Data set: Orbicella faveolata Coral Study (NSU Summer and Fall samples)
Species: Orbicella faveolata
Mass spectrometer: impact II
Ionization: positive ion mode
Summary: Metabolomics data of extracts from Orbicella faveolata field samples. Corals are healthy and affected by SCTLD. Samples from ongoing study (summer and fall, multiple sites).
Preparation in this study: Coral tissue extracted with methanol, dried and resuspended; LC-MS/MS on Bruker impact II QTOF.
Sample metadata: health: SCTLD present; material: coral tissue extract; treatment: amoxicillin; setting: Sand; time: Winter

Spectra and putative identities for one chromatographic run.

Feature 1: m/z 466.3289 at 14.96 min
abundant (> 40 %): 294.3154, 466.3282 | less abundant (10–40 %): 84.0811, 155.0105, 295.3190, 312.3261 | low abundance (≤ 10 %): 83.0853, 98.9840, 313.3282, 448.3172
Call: Ion C23H49NO6P+, likely [M+H]+ of C23H48NO6P; structure open. Likely class: Glycerophospholipids. (p = 0.97).
Ranked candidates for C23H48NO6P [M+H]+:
  CCCCCCCCC=CCCCCCCCCNCCOP(=O)(O)OCC(O)CO (in silico): 0.09
  not listed: 0.91
Fragment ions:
  84.0811 = C5H10N+
  98.9840 = H4O4P+
  155.0105 = C3H8O5P+
  294.3154 = C20H40N+
  312.3261 = C20H42NO+
  466.3282 = precursor

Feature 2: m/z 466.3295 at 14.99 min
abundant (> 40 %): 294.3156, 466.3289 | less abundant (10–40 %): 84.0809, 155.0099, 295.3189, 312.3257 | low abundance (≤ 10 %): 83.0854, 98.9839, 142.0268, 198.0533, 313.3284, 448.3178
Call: Ion C23H49NO6P+, likely [M+H]+ of C23H48NO6P; structure open. (p = 0.97).
Ranked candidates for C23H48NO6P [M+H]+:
  CCCCCCCCC=CCCCCCCCCNCCOP(=O)(O)OCC(O)CO (in silico): 0.09
  not listed: 0.91
Fragment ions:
  84.0809 = C5H10N+
  98.9839 = H4O4P+
  142.0268 = C2H9NO4P+
  155.0099 = C3H8O5P+
  294.3156 = C20H40N+
  312.3257 = C20H42NO+
  466.3289 = precursor

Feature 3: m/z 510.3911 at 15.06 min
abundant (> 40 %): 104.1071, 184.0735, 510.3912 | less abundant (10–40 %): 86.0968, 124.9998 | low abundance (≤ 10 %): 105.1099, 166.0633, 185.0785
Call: [M+H]+ of LPC O-18:0, C26H56NO6P; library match, given at the level the spectrum supports.
Fragment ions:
  86.0968 = C5H12N+
  104.1071 = C5H14NO+
  124.9998 = C2H6O4P+
  166.0633 = C5H13NO3P+
  510.3912 = precursor

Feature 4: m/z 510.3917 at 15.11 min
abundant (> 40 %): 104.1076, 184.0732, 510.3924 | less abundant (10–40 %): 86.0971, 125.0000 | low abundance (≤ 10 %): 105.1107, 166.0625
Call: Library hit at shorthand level: LPC O-18:0 | C26H56NO6P | [M+H]+.
Fragment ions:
  86.0971 = C5H12N+
  104.1076 = C5H14NO+
  125.0000 = C2H6O4P+
  166.0625 = C5H13NO3P+
  510.3924 = precursor

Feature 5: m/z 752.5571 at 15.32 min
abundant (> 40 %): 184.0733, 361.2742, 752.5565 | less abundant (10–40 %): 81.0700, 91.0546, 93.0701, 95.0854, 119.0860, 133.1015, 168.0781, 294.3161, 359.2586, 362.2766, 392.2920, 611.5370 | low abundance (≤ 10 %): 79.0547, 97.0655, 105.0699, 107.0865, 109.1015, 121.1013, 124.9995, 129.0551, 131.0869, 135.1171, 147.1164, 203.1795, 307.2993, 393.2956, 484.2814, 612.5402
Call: Composition C43H79NO7P+; not identified further. (p = 1.00).
Fragment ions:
  79.0547 = C6H7+
  81.0700 = C6H9+
  91.0546 = C7H7+
  93.0701 = C7H9+
  95.0854 = C7H11+
  97.0655 = C6H9O+
  105.0699 = C8H9+
  107.0865 = C8H11+
  109.1015 = C8H13+
  119.0860 = C9H11+
  121.1013 = C9H13+
  129.0551 = C6H9O3+
  133.1015 = C10H13+
  135.1171 = C10H15+
  147.1164 = C11H15+
  168.0781 = C5H15NO3P+
  203.1795 = C15H23+
  294.3161 = C20H40N+
  307.2993 = C21H39O+
  359.2586 = C23H35O3+
  361.2742 = C23H37O3+
  392.2920 = C20H43NO4P+
  484.2814 = C25H43NO6P+
  752.5565 = precursor

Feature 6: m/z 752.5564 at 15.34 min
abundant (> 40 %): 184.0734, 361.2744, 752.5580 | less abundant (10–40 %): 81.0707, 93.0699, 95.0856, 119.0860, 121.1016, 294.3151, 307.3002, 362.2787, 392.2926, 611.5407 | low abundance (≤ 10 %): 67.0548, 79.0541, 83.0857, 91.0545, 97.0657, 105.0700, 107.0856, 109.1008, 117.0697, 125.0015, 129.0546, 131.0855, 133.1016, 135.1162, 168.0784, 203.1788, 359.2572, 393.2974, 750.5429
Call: Composition C43H79NO7P+; not identified further. Likely class: Glycerophospholipids. (p = 1.00).
Fragment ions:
  67.0548 = C5H7+
  79.0541 = C6H7+
  81.0707 = C6H9+
  83.0857 = C6H11+
  91.0545 = C7H7+
  93.0699 = C7H9+
  95.0856 = C7H11+
  97.0657 = C6H9O+
  105.0700 = C8H9+
  107.0856 = C8H11+
  109.1008 = C8H13+
  117.0697 = C9H9+
  119.0860 = C9H11+
  121.1016 = C9H13+
  129.0546 = C6H9O3+
  131.0855 = C10H11+
  133.1016 = C10H13+
  135.1162 = C10H15+
  168.0784 = C5H15NO3P+
  294.3151 = C20H40N+
  307.3002 = C21H39O+
  361.2744 = C23H37O3+
  392.2926 = C20H43NO4P+
  611.5407 = C41H71O3+
  752.5580 = precursor

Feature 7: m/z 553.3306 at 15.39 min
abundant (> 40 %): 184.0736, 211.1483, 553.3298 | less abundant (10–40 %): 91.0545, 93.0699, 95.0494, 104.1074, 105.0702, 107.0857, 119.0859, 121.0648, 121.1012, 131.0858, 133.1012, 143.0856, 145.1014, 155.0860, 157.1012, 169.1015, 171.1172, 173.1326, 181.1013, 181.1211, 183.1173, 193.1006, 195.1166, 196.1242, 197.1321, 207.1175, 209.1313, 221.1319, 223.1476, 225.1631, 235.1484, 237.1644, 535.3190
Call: Level 4: C37H45O4+.
Fragment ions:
  91.0545 = C7H7+
  93.0699 = C7H9+
  95.0494 = C6H7O+
  105.0702 = C8H9+
  107.0857 = C8H11+
  119.0859 = C9H11+
  121.0648 = C8H9O+
  121.1012 = C9H13+
  131.0858 = C10H11+
  133.1012 = C10H13+
  143.0856 = C11H11+
  145.1014 = C11H13+
  155.0860 = C12H11+
  157.1012 = C12H13+
  169.1015 = C13H13+
  171.1172 = C13H15+
  173.1326 = C13H17+
  181.1013 = C14H13+
  183.1173 = C14H15+
  193.1006 = C15H13+
  195.1166 = C15H15+
  196.1242 = C15H16+•
  197.1321 = C15H17+
  207.1175 = C16H15+
  211.1483 = C16H19+
  223.1476 = C17H19+
  235.1484 = C18H19+
  237.1644 = C18H21+
  553.3298 = precursor

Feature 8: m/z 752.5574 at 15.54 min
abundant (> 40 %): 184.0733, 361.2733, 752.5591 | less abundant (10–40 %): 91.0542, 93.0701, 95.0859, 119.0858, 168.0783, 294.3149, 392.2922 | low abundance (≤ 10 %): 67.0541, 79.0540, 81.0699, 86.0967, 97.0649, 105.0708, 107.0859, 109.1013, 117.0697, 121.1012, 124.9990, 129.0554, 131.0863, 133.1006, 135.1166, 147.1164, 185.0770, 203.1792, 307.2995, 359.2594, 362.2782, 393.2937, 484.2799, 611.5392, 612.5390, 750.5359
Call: Composition C43H79NO7P+; not identified further. (p = 1.00).
Fragment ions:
  67.0541 = C5H7+
  79.0540 = C6H7+
  81.0699 = C6H9+
  86.0967 = C5H12N+
  91.0542 = C7H7+
  93.0701 = C7H9+
  95.0859 = C7H11+
  97.0649 = C6H9O+
  105.0708 = C8H9+
  107.0859 = C8H11+
  109.1013 = C8H13+
  117.0697 = C9H9+
  119.0858 = C9H11+
  121.1012 = C9H13+
  129.0554 = C6H9O3+
  131.0863 = C10H11+
  133.1006 = C10H13+
  135.1166 = C10H15+
  168.0783 = C5H15NO3P+
  203.1792 = C15H23+
  307.2995 = C21H39O+
  359.2594 = C23H35O3+
  361.2733 = C23H37O3+
  392.2922 = C20H43NO4P+
  611.5392 = C41H71O3+
  752.5591 = precursor
